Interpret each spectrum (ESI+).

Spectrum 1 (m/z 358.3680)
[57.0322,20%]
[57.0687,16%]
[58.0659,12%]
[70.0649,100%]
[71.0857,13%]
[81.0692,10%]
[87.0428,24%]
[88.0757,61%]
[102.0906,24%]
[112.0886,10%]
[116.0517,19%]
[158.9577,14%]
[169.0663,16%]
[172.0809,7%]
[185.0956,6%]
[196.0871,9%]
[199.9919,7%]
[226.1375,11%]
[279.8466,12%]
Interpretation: Ion formula C22H48NO2+; adduct and structure open. (p = 0.98). Observed at 3.6 min.
Chance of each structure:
  Stearyldiethanolamine, CCCCCCCCCCCCCCCCCCN(CCO)CCO as [M+H]+ (0.17)
  Butyl stearate, CCCCCCCCCCCCCCCCCC(=O)OCCCC as [M+NH4]+ (0.04)
  something else (0.79)

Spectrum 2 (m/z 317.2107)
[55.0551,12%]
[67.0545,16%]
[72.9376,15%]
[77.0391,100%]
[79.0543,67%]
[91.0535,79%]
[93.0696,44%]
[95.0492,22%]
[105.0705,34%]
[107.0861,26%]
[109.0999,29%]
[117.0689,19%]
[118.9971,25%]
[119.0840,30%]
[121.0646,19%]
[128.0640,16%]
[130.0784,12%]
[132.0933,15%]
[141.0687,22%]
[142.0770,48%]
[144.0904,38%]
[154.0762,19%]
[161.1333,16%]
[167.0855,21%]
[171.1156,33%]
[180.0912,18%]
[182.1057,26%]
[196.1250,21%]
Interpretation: Fragments: 93.0696 C7H9+, 91.0535 C7H7+, 79.0543 C6H7+, 77.0391 C6H5+. Ion formula C20H29O3+; adduct and structure open. (p = 0.99). Observed at 3.8 min.
Chance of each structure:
  PGI2, CCCCCC(O)C=CC1C(O)CC2OC(=CCCCC(=O)O)CC21 as [M+H-2H2O]+ (0.05)
  methandienone m, CC12C=CC(=O)C=C1C(O)CC1C2CCC2(C)C1CCC2(C)O as [M+H]+ (0.05)
  something else (0.90)

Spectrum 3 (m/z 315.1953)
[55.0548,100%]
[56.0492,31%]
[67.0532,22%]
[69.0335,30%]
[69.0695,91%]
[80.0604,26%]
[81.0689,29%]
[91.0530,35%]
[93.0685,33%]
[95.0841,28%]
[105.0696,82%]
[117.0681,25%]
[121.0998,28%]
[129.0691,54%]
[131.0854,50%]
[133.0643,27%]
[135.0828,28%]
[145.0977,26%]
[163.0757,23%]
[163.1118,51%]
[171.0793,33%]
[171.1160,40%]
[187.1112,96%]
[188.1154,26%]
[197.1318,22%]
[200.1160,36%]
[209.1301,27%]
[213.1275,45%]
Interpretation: Main product ions: 187.1112 C13H15O+, 163.1118 C11H15O+, 129.0691 C10H9+, 105.0696 C8H9+, 69.0695 C5H9+, 55.0548 C4H7+. Ion formula C20H27O3+; adduct and structure open. (p = 1.00). Observed at 3.9 min.

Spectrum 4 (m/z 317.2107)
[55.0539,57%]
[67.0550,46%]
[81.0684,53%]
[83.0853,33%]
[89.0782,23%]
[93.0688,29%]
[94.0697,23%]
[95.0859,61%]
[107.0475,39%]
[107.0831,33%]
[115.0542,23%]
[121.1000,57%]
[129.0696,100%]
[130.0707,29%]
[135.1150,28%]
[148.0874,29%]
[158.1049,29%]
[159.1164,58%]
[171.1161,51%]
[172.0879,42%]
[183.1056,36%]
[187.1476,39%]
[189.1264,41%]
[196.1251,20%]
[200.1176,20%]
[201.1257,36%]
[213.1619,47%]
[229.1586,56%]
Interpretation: Main product ions: 159.1164 C12H15+, 129.0696 C10H9+, 95.0859 C7H11+, 55.0539 C4H7+. Ion formula C20H29O3+; adduct and structure open. (p = 0.98). Observed at 3.9 min.

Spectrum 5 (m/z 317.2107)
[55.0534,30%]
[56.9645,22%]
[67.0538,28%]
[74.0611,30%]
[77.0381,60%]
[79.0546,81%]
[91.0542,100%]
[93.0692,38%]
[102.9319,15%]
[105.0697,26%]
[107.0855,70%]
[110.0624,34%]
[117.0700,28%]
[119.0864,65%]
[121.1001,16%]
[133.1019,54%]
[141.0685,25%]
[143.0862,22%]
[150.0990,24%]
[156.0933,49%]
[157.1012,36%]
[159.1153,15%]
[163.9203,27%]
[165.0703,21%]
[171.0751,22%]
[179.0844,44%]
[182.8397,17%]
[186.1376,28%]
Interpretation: Ion formula C20H29O3+; adduct and structure open. (p = 1.00). Observed at 3.9 min.

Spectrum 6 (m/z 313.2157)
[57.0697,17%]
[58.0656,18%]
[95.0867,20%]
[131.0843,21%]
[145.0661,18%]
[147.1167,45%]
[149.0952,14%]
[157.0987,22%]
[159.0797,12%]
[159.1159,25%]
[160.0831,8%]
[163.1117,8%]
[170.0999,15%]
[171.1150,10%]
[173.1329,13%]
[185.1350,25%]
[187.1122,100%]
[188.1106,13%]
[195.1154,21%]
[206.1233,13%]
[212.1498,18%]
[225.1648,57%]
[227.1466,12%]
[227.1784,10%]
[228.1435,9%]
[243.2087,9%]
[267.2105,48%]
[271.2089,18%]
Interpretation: Ion formula C21H29O2+; adduct and structure open. (p = 0.98). Observed at 3.9 min.

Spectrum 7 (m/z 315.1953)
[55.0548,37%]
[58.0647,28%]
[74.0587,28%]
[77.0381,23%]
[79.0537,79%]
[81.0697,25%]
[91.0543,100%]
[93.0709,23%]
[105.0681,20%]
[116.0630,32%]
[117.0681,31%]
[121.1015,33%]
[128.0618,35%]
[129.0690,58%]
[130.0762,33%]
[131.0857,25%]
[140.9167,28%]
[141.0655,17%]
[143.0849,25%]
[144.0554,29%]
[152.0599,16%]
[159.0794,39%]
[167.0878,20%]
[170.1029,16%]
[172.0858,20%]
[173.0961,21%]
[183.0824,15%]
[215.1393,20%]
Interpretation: Fragments: 159.0794 C11H11O+, 129.0690 C10H9+, 91.0543 C7H7+, 79.0537 C6H7+. Ion formula C20H27O3+; adduct and structure open. (p = 0.99). Observed at 4.0 min.

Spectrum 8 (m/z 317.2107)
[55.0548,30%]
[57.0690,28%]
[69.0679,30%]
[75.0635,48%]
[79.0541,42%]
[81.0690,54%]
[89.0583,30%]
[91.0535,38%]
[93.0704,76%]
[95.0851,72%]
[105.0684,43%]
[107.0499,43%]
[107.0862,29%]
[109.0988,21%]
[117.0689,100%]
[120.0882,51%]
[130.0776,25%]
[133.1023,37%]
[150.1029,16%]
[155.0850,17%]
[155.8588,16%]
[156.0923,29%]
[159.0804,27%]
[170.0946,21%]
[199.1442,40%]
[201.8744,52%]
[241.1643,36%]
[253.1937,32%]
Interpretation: Peaks explained: 117.0689 C9H9+, 95.0851 C7H11+, 93.0704 C7H9+. Ion formula C20H29O3+; adduct and structure open. (p = 0.97). Observed at 4.3 min.

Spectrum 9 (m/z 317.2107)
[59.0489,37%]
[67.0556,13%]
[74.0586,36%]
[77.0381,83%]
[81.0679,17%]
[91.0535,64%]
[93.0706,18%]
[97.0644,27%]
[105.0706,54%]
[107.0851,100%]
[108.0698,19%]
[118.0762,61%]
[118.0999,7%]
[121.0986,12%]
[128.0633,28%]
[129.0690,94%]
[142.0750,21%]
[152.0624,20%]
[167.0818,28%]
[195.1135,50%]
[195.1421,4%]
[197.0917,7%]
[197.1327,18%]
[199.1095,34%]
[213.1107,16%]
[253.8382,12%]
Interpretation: Peaks explained: 129.0690 C10H9+, 107.0851 C8H11+, 105.0706 C8H9+, 91.0535 C7H7+, 77.0381 C6H5+, 59.0489 C3H7O+. Ion formula C20H29O3+; adduct and structure open. (p = 0.99). Observed at 4.3 min.
Chance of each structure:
  PGI2, CCCCCC(O)C=CC1C(O)CC2OC(=CCCCC(=O)O)CC21 as [M+H-2H2O]+ (0.06)
  Prostaglandin H2, CCCCCC(O)C=CC1C2CC(OO2)C1CC=CCCCC(=O)O as [M+H-2H2O]+ (0.05)
  15-deoxy-PGJ2, CCCCCC=CC=C1C(=O)C=CC1CC=CCCCC(=O)O as [M+H]+ (0.04)
  something else (0.85)

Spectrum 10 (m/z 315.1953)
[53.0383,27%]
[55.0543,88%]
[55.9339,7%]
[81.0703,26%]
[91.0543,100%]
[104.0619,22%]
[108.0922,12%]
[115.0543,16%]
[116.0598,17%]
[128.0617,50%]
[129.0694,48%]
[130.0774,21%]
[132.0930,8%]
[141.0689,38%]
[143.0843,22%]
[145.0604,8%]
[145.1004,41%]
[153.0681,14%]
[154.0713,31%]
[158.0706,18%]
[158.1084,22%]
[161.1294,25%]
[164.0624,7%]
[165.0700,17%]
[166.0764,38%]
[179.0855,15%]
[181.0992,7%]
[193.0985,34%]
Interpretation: Ion formula C20H27O3+; adduct and structure open. (p = 0.97). Observed at 4.3 min.

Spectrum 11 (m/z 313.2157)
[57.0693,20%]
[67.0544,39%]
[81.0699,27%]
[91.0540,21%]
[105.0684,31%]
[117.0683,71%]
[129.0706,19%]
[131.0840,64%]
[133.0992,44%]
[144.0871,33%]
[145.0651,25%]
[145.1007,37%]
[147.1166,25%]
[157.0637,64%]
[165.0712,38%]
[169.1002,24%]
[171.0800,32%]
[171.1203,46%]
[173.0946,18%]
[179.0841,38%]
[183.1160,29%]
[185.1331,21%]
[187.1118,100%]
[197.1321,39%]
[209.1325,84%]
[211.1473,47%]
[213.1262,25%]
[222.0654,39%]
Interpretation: Ion formula C21H29O2+; adduct and structure open. (p = 0.99). Observed at 4.4 min.
Chance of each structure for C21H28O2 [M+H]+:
  dydrogesterone, CC(=O)C1CCC2C3C=CC4=CC(=O)CCC4(C)C3CCC12C (0.24)
  C#CC(O)C12CCCC=C1CCC1C3CCC(=O)C3(C)CCC12 (0.09)
  CC12CCC3C(CCC4=CC(=O)C5CCCC43C5)C1CCC2=O (0.03)
  something else (0.64)

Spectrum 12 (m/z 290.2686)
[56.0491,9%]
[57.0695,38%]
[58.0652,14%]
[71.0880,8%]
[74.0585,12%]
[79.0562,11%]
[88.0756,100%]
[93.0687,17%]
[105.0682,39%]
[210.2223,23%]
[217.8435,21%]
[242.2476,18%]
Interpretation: Peaks explained: 88.0756 C4H10NO+, 57.0695 C4H9+. Ion formula C16H36NO3+; adduct and structure open. (p = 0.99). Observed at 4.4 min.
Chance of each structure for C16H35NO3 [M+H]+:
  N,N-bis(2-hydroxyethyl)dodecan-1-amine oxide, CCCCCCCCCCCC[N+]([O-])(CCO)CCO (0.29)
  something else (0.71)

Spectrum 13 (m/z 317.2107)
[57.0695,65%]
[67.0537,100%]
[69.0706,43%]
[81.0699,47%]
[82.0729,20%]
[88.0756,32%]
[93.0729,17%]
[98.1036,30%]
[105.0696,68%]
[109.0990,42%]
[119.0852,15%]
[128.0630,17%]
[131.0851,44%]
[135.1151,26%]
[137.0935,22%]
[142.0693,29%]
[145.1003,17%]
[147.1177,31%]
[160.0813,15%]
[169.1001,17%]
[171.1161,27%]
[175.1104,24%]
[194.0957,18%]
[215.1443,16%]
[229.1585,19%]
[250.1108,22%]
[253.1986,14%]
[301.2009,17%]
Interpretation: Peaks explained: 105.0696 C8H9+, 67.0537 C5H7+. Ion formula C20H29O3+; adduct and structure open. (p = 1.00). Observed at 4.4 min.
Chance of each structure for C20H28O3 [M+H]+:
  5,6-epoxyretinoate, CC(C=CC12OC1(C)CCCC2(C)C)=CC=CC(C)=CC(=O)O (0.09)
  hydroxyretinoate, CC(C=CC1=C(C)C(O)CCC1(C)C)=CC=CC(C)=CC(=O)O (0.03)
  something else (0.88)

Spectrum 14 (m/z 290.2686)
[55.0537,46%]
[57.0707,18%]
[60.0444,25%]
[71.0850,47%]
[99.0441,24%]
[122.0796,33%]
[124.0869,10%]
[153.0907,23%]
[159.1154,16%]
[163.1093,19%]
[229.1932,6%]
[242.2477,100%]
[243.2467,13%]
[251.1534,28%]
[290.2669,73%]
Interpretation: Assigned ions: 242.2477 C15H32NO+, 71.0850 C5H11+, 60.0444 C2H6NO+, 55.0537 C4H7+. Ion formula C16H36NO3+; adduct and structure open. (p = 0.91). Observed at 4.5 min.
Chance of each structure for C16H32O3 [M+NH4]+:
  hydroxyhexadecanoate, CCCCCCCCCCCCCCC(O)C(=O)O (0.16)
  something else (0.84)

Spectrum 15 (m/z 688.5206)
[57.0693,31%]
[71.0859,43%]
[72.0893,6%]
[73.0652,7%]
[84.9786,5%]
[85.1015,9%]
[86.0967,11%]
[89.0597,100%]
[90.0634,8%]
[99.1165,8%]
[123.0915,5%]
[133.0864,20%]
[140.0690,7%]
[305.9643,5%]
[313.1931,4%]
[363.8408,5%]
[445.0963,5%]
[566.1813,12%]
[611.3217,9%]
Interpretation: Ion C34H74NO12+, likely [M+NH4]+ of C34H70O12; structure open. Likely class: Organooxygen compounds. (p = 0.91). Observed at 4.5 min.
Chance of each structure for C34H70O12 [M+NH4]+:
  CCCCCCCCCCCCOCCOCCOCCOCCOCCOCCOCCOCCOCCOCCOCCO (0.30)
  something else (0.70)

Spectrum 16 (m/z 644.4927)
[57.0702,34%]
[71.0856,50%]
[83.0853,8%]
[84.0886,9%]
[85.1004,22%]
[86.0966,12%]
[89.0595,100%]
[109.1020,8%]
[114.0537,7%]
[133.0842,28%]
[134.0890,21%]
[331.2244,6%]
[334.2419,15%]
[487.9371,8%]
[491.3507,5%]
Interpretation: Ion C32H70NO11+, likely [M+NH4]+ of C32H66O11; structure open. Likely class: Organooxygen compounds. (p = 0.95). Observed at 4.5 min.
Chance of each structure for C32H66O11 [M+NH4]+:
  CCCCCCCCCCCCOCCOCCOCCOCCOCCOCCOCCOCCOCCOCCO (0.53)
  something else (0.47)

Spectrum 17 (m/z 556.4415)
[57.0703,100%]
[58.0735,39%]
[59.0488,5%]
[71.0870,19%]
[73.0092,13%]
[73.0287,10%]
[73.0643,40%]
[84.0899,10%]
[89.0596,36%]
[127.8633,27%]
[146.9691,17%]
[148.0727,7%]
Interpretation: Ion C28H62NO9+, likely [M+NH4]+ of C28H58O9; structure open. Likely class: Organooxygen compounds. (p = 0.92). Observed at 4.6 min.
Chance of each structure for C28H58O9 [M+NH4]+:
  Octaethylene glycol monododecyl ether, CCCCCCCCCCCCOCCOCCOCCOCCOCCOCCOCCOCCO (0.46)
  CCCCCCCCCCOCCOCCOCCOCCOCCOCCOCCOCCOCC (0.17)
  CCCCCCCCCCOCC(C)OCC(C)OCCOCCOCCOCCOCCOCCO (0.10)
  CCCCCCCCOCCOCCOCCOCCOCCOCCOCCOCCOCCCC (0.04)
  something else (0.23)

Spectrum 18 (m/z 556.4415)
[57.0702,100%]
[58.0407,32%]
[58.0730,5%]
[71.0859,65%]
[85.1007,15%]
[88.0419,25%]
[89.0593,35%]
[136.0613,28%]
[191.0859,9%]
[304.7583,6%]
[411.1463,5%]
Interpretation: Fragment formulas: 89.0593 C4H9O2+, 85.1007 C6H13+, 71.0859 C5H11+, 57.0702 C4H9+. Ion formula C28H62NO9+; adduct and structure open. Likely class: Organooxygen compounds. (p = 1.00). Observed at 4.7 min.

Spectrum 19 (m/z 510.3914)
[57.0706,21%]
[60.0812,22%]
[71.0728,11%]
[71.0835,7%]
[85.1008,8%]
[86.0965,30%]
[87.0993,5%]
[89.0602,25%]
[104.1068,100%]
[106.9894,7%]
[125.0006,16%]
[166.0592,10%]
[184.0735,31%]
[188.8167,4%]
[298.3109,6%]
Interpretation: Marker ions: 184.0735 phosphocholine head group, 104.1068 choline. Level 3: C26H56NO6P | [M+H]+ | LPC O-18:0 or isomer. Branching and the place of the chain on the backbone are not determined. (ether lysophosphatidylcholine). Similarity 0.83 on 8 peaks. Observed at 4.7 min.

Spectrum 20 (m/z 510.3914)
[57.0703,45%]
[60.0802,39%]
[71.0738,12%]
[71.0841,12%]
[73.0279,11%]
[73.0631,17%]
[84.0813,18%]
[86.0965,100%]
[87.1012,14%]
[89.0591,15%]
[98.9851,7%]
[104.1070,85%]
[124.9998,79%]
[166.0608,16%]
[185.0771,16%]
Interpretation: Tentative composition C26H57NO6P+. Likely class: Glycerophospholipids. (p = 0.62). Observed at 4.7 min.

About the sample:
Organism: Tunicata
MS platform: 6545 Q-TOF LC/MS
Preparation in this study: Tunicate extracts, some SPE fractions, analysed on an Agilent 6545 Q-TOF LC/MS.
Method: Agilent 6545 Q-TOF LC/MS
Material: tunicate
Title: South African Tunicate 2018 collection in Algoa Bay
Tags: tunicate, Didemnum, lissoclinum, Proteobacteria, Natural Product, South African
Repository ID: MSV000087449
